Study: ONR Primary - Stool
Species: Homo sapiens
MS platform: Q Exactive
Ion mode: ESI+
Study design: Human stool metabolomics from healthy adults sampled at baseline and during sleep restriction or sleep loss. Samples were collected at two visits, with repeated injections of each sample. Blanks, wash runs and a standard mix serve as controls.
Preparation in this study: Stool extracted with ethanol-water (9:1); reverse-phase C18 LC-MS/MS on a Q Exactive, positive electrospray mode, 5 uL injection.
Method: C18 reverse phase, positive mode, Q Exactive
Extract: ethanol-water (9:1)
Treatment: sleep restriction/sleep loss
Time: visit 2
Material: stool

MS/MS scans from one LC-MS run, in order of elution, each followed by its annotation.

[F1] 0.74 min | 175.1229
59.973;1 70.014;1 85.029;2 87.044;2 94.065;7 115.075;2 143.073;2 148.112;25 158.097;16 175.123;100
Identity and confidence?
Ion C11H15N2+, likely [M+H]+ of C11H14N2; structure open.

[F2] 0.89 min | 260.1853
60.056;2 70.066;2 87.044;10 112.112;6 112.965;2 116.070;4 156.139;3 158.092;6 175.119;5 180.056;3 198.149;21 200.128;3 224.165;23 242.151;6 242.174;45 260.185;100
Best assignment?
The ion is C13H26NO4+.

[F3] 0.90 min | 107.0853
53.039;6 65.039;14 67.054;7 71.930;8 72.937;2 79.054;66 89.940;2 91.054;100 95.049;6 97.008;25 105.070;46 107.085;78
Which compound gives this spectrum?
The ion is C8H11+.
Structure candidates for C8H12O [M+H-H2O]+, most likely first: 2,5-dimethylcyclohexa-2,4-dien-1-ol, CC1=CC=C(C)C(O)C1 (0.07); 1,5-dimethylcyclohexa-2,4-dien-1-ol, CC1=CC=CC(C)(O)C1 (0.06); 1,4-dimethylcyclohexa-2,4-dien-1-ol, CC1=CCC(C)(O)C=C1 (0.05); something else (0.82)

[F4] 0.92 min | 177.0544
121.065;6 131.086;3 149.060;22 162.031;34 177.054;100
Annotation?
The ion is C10H9O3+.

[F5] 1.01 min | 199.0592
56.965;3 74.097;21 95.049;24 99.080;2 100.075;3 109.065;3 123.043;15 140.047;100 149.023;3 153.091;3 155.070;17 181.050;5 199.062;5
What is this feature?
[M+H]+ of Syringic acid (C9H10O5); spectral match. C(=O)(O)c1cc(OC)c(O)c(OC)c1 No standard was run, so an isomer is possible. Belongs to Benzene and substituted derivatives.

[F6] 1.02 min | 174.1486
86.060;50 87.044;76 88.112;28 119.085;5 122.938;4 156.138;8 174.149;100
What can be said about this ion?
Ion C9H20NO2+, likely [M+H]+ of C9H19NO2; structure open. Likely class: Carboxylic acids and derivatives.
Structure candidates for C9H19NO2 [M+H]+, most likely first: 4-(pentylamino)butanoic acid, CCCCCNCCCC(=O)O (0.31); 4-(3-methylbutylamino)butanoic acid, CC(C)CCNCCCC(=O)O (0.05); something else (0.64)

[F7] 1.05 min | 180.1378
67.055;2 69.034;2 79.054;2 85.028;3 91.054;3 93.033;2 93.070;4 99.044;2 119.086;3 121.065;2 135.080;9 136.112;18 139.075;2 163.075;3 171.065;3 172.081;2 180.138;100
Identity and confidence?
The ion is C11H18NO+.

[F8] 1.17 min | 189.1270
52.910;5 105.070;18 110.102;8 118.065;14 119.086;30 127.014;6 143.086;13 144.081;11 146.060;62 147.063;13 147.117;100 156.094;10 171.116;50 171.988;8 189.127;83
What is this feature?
The ion is C13H17O+.
Structure candidates for C13H16O [M+H]+, most likely first: 8-methyl-9-methylidenetricyclo[3.3.3.01,5]undec-7-en-2-one, C=C1CCC23CC=C(C)C12C(=O)CC3 (0.13); 5-prop-1-enyldeca-2,4,6,8-tetraenal, CC=CC=CC(C=CC)=CC=CC=O (0.10); 4-(2,3,5-trimethylphenyl)but-3-en-2-one, CC(=O)C=Cc1cc(C)cc(C)c1C (0.06); 4-(2,3,4-trimethylphenyl)but-3-en-2-one, CC(=O)C=Cc1ccc(C)c(C)c1C (0.04); something else (0.67)
